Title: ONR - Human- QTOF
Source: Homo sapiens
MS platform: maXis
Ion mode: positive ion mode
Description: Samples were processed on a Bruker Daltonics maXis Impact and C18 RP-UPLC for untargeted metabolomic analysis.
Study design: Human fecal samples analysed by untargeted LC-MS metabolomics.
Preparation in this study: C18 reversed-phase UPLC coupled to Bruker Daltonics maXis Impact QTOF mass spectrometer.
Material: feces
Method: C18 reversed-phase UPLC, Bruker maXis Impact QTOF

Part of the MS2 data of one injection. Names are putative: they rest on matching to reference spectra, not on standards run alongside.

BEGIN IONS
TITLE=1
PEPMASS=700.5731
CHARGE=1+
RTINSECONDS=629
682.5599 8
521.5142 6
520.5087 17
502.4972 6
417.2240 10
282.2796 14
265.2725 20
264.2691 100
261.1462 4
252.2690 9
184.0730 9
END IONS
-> Head-group and chain ions give hexosylceramide: HexCer 18:1;O2/16:0, C40H77NO8, [M+H]+. Double-bond positions are not determined.
Fragment ions: 520.5087 C34H66NO2+; 282.2796 C18H36NO+; 264.2691 C18H34N+; 252.2690 C17H34N+

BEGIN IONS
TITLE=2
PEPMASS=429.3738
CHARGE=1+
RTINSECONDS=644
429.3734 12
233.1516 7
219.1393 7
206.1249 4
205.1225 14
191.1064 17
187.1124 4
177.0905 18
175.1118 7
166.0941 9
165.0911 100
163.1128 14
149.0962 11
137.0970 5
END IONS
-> Ion formula C29H49O2+; adduct and structure open. Likely class: Prenol lipids.
Candidates, with the chance of each: Cc1c(C)c2c(c(C)c1O)C=CC(C)(CCCC(C)CCCC(C)CCCC(C)C)O2 as [M+H]+: 0.12; Tocopherylquinone, CC1=C(C)C(=O)C(CCC(C)(O)CCCC(C)CCCC(C)CCCC(C)C)=C(C)C1=O as [M+H-H2O]+: 0.09; Cc1c(C)c2c(c(C)c1O)CCC(C)(CCCC(C)CCCC(C)CCCC(C)(C)O)O2 as [M+H-H2O]+: 0.04; 13-hydroxy-alpha-tocopherol, Cc1c(C)c2c(c(C)c1O)CCC(C)(CCCC(C)CCCC(C)CCCC(C)CO)O2 as [M+H-H2O]+: 0.03; not listed: 0.72
Fragment ions: 429.3734 C29H49O2+ (precursor); 219.1393 C14H19O2+; 205.1225 C13H17O2+; 191.1064 C12H15O2+; 187.1124 C13H15O+; 177.0905 C11H13O2+; 175.1118 C12H15O+; 165.0911 C10H13O2+; 163.1128 C11H15O+; 149.0962 C10H13O+; 137.0970 C9H13O+

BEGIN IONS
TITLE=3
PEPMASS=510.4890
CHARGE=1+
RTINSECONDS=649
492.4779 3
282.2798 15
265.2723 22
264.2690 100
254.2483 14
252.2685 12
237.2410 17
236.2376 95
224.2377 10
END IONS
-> Level 3: Cer 32:1;O2 | C32H63NO3 | [M+H]+. Only the total of carbons and double bonds is known.
Fragment ions: 282.2798 C18H36NO+; 264.2690 C18H34N+; 254.2483 C16H32NO+; 252.2685 C17H34N+; 236.2376 C16H30N+; 224.2377 C15H30N+

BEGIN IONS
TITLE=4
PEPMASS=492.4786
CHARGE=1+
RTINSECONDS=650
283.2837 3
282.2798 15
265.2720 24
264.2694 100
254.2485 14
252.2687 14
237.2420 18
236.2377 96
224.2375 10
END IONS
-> Level 3: Cer 32:1;O2 | C32H63NO3 | [M+H-H2O]+. Only the total of carbons and double bonds is known.
Fragment ions: 282.2798 C18H36NO+; 264.2694 C18H34N+; 254.2485 C16H32NO+; 252.2687 C17H34N+; 236.2377 C16H30N+; 224.2375 C15H30N+

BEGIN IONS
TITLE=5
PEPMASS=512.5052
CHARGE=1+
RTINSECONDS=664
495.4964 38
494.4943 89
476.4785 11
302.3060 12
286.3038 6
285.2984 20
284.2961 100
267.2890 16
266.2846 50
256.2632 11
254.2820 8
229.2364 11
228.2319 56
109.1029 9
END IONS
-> Level 3: C32H65NO3 | [M+H]+ | Cer 32:0;O2 or isomer. Belongs to ceramide.
Fragment ions: 494.4943 C32H64NO2+ loss of H2O; 302.3060 C18H40NO2+; 284.2961 C18H38NO+; 266.2846 C18H36N+; 256.2632 C16H34NO+; 228.2319 C14H30NO+

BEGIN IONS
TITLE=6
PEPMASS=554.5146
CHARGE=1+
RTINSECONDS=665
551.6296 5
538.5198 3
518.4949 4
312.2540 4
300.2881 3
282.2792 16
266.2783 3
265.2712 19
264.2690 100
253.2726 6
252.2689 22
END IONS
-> C34H68NO4+; most likely C34H67NO4 as [M+H]+. No structure assigned.
Fragment ions: 518.4949 C34H64NO2+ loss of 2 H2O; 282.2792 C18H36NO+; 264.2690 C18H34N+; 252.2689 C17H34N+

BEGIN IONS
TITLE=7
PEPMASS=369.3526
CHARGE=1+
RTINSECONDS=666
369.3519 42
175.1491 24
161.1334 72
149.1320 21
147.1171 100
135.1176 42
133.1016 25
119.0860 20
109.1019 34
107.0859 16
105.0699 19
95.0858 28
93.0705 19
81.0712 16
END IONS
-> Ion formula C27H45+; adduct and structure open. Likely class: Steroids and steroid derivatives.
Fragment ions: 369.3519 C27H45+ (precursor); 175.1491 C13H19+; 161.1334 C12H17+; 149.1320 C11H17+; 147.1171 C11H15+; 135.1176 C10H15+; 133.1016 C10H13+; 119.0860 C9H11+; 109.1019 C8H13+; 107.0859 C8H11+; 105.0699 C8H9+; 95.0858 C7H11+; 93.0705 C7H9+

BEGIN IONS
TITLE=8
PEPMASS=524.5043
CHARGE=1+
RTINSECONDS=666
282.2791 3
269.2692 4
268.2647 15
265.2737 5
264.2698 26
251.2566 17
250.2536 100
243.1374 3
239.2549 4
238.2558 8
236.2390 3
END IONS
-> C33H66NO3+; most likely C33H65NO3 as [M+H]+. No structure assigned. Likely class: Sphingolipids.
Fragment ions: 268.2647 C17H34NO+; 264.2698 C18H34N+; 250.2536 C17H32N+

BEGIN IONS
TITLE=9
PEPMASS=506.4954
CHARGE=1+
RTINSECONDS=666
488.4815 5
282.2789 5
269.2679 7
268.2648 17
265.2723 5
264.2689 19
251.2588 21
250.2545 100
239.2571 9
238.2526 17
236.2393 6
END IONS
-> C33H64NO2+; most likely C33H65NO3 as [M+H-H2O]+. No structure assigned. Likely class: Sphingolipids.
Fragment ions: 282.2789 C18H36NO+; 268.2648 C17H34NO+; 264.2689 C18H34N+; 250.2545 C17H32N+; 238.2526 C16H32N+

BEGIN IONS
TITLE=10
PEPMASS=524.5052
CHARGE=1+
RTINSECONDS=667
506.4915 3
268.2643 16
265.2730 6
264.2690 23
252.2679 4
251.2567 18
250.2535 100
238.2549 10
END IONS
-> C33H66NO3+; most likely C33H65NO3 as [M+H]+. No structure assigned. Likely class: Sphingolipids.
Fragment ions: 268.2643 C17H34NO+; 264.2690 C18H34N+; 250.2535 C17H32N+

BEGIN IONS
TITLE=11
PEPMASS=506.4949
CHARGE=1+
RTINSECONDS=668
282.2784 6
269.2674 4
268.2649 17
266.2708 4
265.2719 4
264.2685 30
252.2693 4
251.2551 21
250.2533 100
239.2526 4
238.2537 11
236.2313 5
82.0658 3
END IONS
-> C33H64NO2+; most likely C33H65NO3 as [M+H-H2O]+. No structure assigned.
Fragment ions: 268.2649 C17H34NO+; 264.2685 C18H34N+; 250.2533 C17H32N+; 238.2537 C16H32N+

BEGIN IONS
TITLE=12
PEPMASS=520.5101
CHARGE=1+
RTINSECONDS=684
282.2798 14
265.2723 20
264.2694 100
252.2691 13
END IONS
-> Head-group and chain ions give ceramide: Cer 18:1;O2/16:0, C34H67NO3, [M+H-H2O]+.
Fragment ions: 282.2798 C18H36NO+; 264.2694 C18H34N+; 252.2691 C17H34N+

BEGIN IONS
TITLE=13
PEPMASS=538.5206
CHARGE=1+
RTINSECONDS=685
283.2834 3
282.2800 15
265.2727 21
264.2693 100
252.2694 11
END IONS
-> Head-group and chain ions give ceramide: Cer 18:1;O2/16:0, C34H67NO3, [M+H]+. Double-bond positions are not determined.
Fragment ions: 282.2800 C18H36NO+; 264.2693 C18H34N+; 252.2694 C17H34N+

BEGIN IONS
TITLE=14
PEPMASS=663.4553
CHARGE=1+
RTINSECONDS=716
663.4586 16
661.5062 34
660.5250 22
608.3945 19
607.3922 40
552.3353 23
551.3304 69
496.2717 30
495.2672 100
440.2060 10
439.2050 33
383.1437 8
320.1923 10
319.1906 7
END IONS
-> Neutral formula C42H63O4P ([M+H]+); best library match Tris(2,4-di-tert-butylphenyl)phosphate, SMILES CC(C)(C)c1ccc(OP(=O)(Oc2ccc(C(C)(C)C)cc2C(C)(C)C)Oc2ccc(C(C)(C)C)cc2C(C)(C)C)c(C(C)(C)C)c1.
Fragment ions: 663.4586 C42H64O4P+ (precursor); 607.3922 C38H56O4P+ loss of C4H8; 551.3304 C34H48O4P+; 495.2672 C30H40O4P+; 439.2050 C26H32O4P+

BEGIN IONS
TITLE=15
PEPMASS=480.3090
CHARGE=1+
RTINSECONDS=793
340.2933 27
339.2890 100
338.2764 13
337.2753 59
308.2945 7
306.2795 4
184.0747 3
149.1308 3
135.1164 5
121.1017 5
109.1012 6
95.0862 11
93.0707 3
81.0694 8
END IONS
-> LPE 18:1, C23H46NO7P, [M+H]+; lysophosphatidylethanolamine by its class-specific fragments. The chain is known only by its carbons and double bonds.
Fragment ions: 339.2890 C21H39O3+; 337.2753 C21H37O3+; 308.2945 C20H38NO+; 135.1164 C10H15+; 121.1017 C9H13+; 109.1012 C8H13+; 95.0862 C7H11+; 81.0694 C6H9+
